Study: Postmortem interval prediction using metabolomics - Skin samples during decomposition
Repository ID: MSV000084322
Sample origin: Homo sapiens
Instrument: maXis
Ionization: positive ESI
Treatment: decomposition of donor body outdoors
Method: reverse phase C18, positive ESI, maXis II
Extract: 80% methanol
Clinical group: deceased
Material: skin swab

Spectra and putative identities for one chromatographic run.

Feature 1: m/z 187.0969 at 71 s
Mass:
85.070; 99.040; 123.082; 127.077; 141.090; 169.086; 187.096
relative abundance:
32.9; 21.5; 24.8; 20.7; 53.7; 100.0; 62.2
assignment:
-; -; C8H11O+ (loss of CH2O2 + H2O); C7H11O2+ (loss of C2H4O2); C8H13O2+ (loss of CH2O2); C9H13O3+ (loss of H2O); C9H15O4+ (precursor)
Result: Ion C9H15O4+, likely [M+H]+ of C9H14O4; structure open.

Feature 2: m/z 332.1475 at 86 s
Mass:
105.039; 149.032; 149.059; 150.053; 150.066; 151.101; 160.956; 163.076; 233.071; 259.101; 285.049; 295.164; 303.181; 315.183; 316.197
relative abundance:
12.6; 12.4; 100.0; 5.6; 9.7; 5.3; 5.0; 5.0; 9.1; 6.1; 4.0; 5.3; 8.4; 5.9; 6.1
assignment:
-; -; C9H9O2+ (*CCOC(=O)c1ccccc1); -; -; -; -; C10H11O2+; -; -; -; -; -; -; -
Result: Best structure, with high confidence: Diethylene glycol dibenzoate, O=C(OCCOCCOC(=O)c1ccccc1)c1ccccc1 (C18H18O5, [M+NH4]+).
Chance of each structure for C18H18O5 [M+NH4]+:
  Diethylene glycol dibenzoate, O=C(OCCOCCOC(=O)c1ccccc1)c1ccccc1 0.92
  not listed 0.08

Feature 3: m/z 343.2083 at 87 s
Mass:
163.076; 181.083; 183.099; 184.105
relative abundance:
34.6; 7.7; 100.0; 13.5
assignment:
C10H11O2+; C8H14NaO3+; C8H16NaO3+; -
Result: Ion formula C16H32NaO6+; adduct and structure open.

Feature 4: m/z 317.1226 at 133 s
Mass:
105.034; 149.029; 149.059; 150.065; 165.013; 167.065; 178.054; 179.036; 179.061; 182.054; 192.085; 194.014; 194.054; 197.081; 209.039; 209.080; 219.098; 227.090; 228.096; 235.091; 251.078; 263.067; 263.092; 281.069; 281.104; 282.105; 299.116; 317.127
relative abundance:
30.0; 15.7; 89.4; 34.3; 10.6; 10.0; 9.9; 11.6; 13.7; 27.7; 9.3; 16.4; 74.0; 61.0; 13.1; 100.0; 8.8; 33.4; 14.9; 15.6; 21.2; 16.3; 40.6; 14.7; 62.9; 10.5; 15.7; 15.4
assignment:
C7H5O+; -; C9H9O2+; -; -; -; -; -; -; -; -; -; -; C10H13O4+; -; C11H13O4+; -; C11H15O5+ (loss of C3H6O3); -; -; C9H15O8+ (loss of C5H6); -; C14H15O5+ (loss of 3 H2O); -; C14H17O6+ (loss of 2 H2O); -; C14H19O7+ (loss of H2O); C14H21O8+ (precursor)
Result: Ion formula C14H21O8+; adduct and structure open. Possibly formed in the source.

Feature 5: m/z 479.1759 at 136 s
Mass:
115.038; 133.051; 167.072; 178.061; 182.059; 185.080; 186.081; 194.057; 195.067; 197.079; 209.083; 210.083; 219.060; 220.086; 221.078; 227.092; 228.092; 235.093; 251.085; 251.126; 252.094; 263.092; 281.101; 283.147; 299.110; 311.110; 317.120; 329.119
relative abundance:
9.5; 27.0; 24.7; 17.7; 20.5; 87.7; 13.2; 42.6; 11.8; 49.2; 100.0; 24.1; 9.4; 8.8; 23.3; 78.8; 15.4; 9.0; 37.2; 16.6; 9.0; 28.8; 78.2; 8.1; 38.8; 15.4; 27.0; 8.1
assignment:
C5H7O3+; C5H9O4+; -; -; -; C9H13O4+; -; -; C10H11O4+; C10H13O4+; C11H13O4+; -; -; -; -; C11H15O5+; -; -; -; -; -; C14H15O5+; C14H17O6+; -; C14H19O7+; C15H19O7+; -; -
Result: Tentative: Kelampayoside A (C20H30O13, [M+H]+), COc1cc(OC2OC(COC3OCC(O)(CO)C3O)C(O)C(O)C2O)cc(OC)c1OC, or a close isomer. Alternative with the same formula: 2-[(3,4,5-trihydroxyoxan-2-yl)oxymethyl]-6-(3,4,5-trimethoxyphenoxy)oxane-3,4,5-triol (COc1cc(OC2OC(COC3OCC(O)C(O)C3O)C(O)C(O)C2O)cc(OC)c1OC).

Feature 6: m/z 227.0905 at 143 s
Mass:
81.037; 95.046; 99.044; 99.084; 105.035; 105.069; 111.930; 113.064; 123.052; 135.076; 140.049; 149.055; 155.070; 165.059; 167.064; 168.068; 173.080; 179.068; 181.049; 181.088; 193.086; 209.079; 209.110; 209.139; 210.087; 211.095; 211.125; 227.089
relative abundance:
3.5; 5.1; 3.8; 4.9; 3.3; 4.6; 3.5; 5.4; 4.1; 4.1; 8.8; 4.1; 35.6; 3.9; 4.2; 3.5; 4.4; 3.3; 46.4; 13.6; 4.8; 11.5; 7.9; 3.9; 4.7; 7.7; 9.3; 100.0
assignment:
-; -; C5H7O2+; -; C7H5O+; C8H9+; -; -; -; -; -; -; C8H11O3+ (loss of C3H4O2); -; -; -; C8H13O4+ (loss of C3H2O); -; C9H9O4+ (loss of C2H6O); C10H13O3+ (loss of CH2O2); -; C11H13O4+ (loss of H2O); -; -; -; -; -; C11H15O5+ (precursor)
Result: Ion formula C11H15O5+; adduct and structure open.
Chance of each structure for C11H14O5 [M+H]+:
  COc1cc(C(=O)CCO)cc(OC)c1O 0.29
  not listed 0.71

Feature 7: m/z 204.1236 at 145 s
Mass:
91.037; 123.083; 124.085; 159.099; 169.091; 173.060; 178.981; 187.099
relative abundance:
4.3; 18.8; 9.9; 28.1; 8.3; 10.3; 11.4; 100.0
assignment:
-; -; -; -; -; -; -; C9H15O4+ (loss of NH3)
Result: Ion formula C9H18NO4+; adduct and structure open.
Chance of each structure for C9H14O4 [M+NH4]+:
  3-pentyl-1,4-dioxane-2,5-dione, CCCCCC1OC(=O)COC1=O 0.05
  3-methyl-6-(2-methylpropyl)-1,4-dioxane-2,5-dione, CC(C)CC1OC(=O)C(C)OC1=O 0.04
  3-butyl-6-methyl-1,4-dioxane-2,5-dione, CCCCC1OC(=O)C(C)OC1=O 0.04
  not listed 0.87

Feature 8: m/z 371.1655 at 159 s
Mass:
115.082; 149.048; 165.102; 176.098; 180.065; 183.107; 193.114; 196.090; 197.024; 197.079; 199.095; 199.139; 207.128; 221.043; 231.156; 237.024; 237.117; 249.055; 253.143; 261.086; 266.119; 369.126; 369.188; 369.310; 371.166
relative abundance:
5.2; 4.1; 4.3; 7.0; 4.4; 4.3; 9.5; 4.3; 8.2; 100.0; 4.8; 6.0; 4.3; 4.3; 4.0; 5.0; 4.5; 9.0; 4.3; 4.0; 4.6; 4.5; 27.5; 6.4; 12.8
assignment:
-; -; -; -; -; -; -; -; -; -; -; -; -; -; -; -; -; C7H14NaO8+; -; -; -; -; -; -; C16H28NaO8+ (precursor)
Result: Ion formula C16H28NaO8+; adduct and structure open. Another ion of the same compound would help confirm this.

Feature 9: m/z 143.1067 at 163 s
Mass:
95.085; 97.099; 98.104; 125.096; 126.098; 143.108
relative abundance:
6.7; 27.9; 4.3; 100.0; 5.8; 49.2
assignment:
C7H11+ (loss of CH4O2); C7H13+ (loss of CH2O2); -; C8H13O+ (loss of H2O); -; C8H15O2+ (precursor)
Result: Ion C8H15O2+, likely [M+H]+ of C8H14O2; structure open. Likely class: Lactones.
Chance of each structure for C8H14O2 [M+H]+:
  CCCC1CCCC(=O)O1 0.29
  gamma-Octanolactone, CCCCC1CCC(=O)O1 0.12
  not listed 0.59

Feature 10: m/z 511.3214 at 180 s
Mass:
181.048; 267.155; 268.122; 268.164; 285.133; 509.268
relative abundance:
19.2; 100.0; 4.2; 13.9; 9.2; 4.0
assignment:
-; C13H24NaO4+; -; -; -; -
Result: Ion formula C26H48NaO8+; adduct and structure open.

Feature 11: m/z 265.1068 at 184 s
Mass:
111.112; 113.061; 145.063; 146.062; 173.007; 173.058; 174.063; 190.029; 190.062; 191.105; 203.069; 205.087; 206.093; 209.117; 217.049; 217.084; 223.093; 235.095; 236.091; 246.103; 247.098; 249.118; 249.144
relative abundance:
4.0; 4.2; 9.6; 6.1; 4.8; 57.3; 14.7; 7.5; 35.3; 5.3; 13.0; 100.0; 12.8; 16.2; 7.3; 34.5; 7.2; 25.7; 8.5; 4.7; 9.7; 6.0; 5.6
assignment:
-; C6H9O2+; C10H9O+; -; -; C11H9O2+ (loss of C3H8O3); -; -; -; C12H15O2+ (loss of C2H2O3); C12H11O3+ (loss of C2H6O2); C12H13O3+ (loss of C2H4O2); -; C12H17O3+ (loss of C2O2); C12H9O4+ (loss of C2H8O); C13H13O3+ (loss of CH4O2); -; C13H15O4+ (loss of CH2O); -; -; C14H15O4+ (loss of H2O); -; -
Result: Ion formula C14H17O5+; adduct and structure open.
Chance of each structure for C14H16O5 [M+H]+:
  COC(=O)C=CC=Cc1cc(OC)c(O)c(OC)c1 0.13
  not listed 0.87

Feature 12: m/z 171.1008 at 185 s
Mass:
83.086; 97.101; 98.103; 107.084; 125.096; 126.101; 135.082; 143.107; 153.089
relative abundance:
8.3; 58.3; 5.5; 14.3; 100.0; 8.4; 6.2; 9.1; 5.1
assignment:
C6H11+ (loss of C3H4O3); C7H13+ (loss of C2H2O3); -; C8H11+ (loss of CH2O2 + H2O); C8H13O+ (loss of CH2O2); -; C9H11O+ (loss of 2 H2O); C8H15O2+ (loss of CO); -
Result: Ion formula C9H15O3+; adduct and structure open.

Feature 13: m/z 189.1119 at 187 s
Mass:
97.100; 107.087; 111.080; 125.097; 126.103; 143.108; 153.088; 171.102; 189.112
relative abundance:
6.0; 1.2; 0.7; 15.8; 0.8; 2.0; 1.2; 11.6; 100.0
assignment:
C7H13+ (loss of C2H4O4); C8H11+ (loss of CH6O4); -; C8H13O+ (loss of CH2O2 + H2O); -; C8H15O2+ (loss of CH2O2); -; C9H15O3+ (loss of H2O); C9H17O4+ (precursor)
Result: Putatively Azelaic acid (C9H16O4, [M+H]+): O=C(O)CCCCCCCC(=O)O Lipid shorthand: FA 9:1;O2. Class: Fatty Acyls.

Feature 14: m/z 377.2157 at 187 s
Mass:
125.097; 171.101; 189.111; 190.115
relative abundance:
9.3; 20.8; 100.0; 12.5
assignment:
C8H13O+; C9H15O3+; C9H17O4+; -
Result: Ion formula C18H33O8+; adduct and structure open. Likely class: Fatty Acyls.

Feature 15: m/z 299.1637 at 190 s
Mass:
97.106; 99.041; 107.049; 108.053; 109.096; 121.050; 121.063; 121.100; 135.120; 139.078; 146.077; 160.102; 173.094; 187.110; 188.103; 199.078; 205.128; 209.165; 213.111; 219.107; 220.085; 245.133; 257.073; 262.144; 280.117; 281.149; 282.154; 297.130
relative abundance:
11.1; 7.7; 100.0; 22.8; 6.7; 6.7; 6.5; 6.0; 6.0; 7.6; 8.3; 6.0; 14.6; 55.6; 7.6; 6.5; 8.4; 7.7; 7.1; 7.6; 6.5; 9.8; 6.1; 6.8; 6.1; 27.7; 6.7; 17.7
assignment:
-; -; C7H7O+; -; -; -; -; C9H13+; -; -; -; -; -; C13H15O+; -; -; -; -; -; -; -; C19H17+ (loss of 3 H2O); -; -; -; -; -; -
Result: Ion formula C19H23O3+; adduct and structure open.

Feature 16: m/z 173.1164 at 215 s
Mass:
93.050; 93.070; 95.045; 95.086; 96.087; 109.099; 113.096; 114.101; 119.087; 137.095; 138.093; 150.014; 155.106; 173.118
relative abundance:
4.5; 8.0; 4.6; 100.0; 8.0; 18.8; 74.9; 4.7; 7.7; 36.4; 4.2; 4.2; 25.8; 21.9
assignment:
-; C7H9+ (loss of C2H8O3); -; C7H11+ (loss of C2H6O3); -; -; C7H13O+ (loss of C2H4O2); -; C9H11+ (loss of 3 H2O); C9H13O+ (loss of 2 H2O); -; -; C9H15O2+ (loss of H2O); C9H17O3+ (precursor)
Result: Ion C9H17O3+, likely [M+H]+ of C9H16O3; structure open.

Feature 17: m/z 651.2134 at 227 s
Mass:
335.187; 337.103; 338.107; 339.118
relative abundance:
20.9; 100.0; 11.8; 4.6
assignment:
C19H27O5+; -; -; -
Result: Ion formula C36H36NaO10+; adduct and structure open.

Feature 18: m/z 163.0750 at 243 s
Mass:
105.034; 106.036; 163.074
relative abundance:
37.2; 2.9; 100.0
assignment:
C7H5O+ (loss of C3H6O); -; C10H11O2+ (precursor)
Result: Ion formula C10H11O2+; adduct and structure open. Possibly formed in the source.

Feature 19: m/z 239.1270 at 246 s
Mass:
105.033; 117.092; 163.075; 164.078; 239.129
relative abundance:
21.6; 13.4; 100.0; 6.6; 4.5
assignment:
C7H5O+; C6H13O2+; C10H11O2+ (loss of C3H8O2); -; C13H19O4+ (precursor)
Result: Ion C13H19O4+, likely [M+H]+ of C13H18O4; structure open. Likely class: Benzene and substituted derivatives.
Chance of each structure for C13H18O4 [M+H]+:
  1-(2-hydroxypropoxy)propan-2-yl benzoate, CC(O)COCC(C)OC(=O)c1ccccc1 0.30
  3-(3-hydroxypropoxy)propyl benzoate, O=C(OCCCOCCCO)c1ccccc1 0.12
  2-(2-hydroxypropoxy)propyl benzoate, CC(O)COC(C)COC(=O)c1ccccc1 0.06
  1-(1-hydroxypropan-2-yloxy)propan-2-yl benzoate, CC(CO)OCC(C)OC(=O)c1ccccc1 0.06
  2-(1-hydroxypropan-2-yloxy)propyl benzoate, CC(CO)OC(C)COC(=O)c1ccccc1 0.03
  not listed 0.43

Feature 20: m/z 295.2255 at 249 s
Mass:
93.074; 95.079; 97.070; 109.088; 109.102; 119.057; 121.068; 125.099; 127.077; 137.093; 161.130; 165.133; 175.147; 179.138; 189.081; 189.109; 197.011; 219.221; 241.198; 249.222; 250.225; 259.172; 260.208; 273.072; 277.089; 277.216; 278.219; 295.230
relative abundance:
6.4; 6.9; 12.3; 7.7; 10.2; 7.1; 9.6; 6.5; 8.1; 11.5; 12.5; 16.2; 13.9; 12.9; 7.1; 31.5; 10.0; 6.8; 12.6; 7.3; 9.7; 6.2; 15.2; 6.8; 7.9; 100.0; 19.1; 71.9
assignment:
-; -; -; -; C8H13+; -; -; -; C7H11O2+; -; -; -; C13H19+; -; -; -; -; -; C18H25+ (loss of 3 H2O); C17H29O+ (loss of CH2O2); -; -; -; -; -; C18H29O2+ (loss of H2O); -; C18H31O3+ (precursor)
Result: Ion formula C18H31O3+; adduct and structure open.

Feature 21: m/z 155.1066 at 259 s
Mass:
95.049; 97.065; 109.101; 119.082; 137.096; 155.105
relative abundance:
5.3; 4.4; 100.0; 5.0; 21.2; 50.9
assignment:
C6H7O+ (loss of C3H8O); C6H9O+ (loss of C3H6O); C8H13+ (loss of CH2O2); -; C9H13O+ (loss of H2O); C9H15O2+ (precursor)
Result: Ion formula C9H15O2+; adduct and structure open.

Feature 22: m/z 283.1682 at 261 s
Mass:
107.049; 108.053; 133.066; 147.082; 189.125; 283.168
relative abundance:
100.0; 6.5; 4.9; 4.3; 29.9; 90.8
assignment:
C7H7O+; -; C9H9O+; C10H11O+; -; C19H23O2+ (precursor)
Result: Ion formula C19H23O2+; adduct and structure open.
Chance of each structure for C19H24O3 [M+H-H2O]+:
  Centrolobol, Oc1ccc(CCCCC(O)CCc2ccc(O)cc2)cc1 0.10
  not listed 0.90
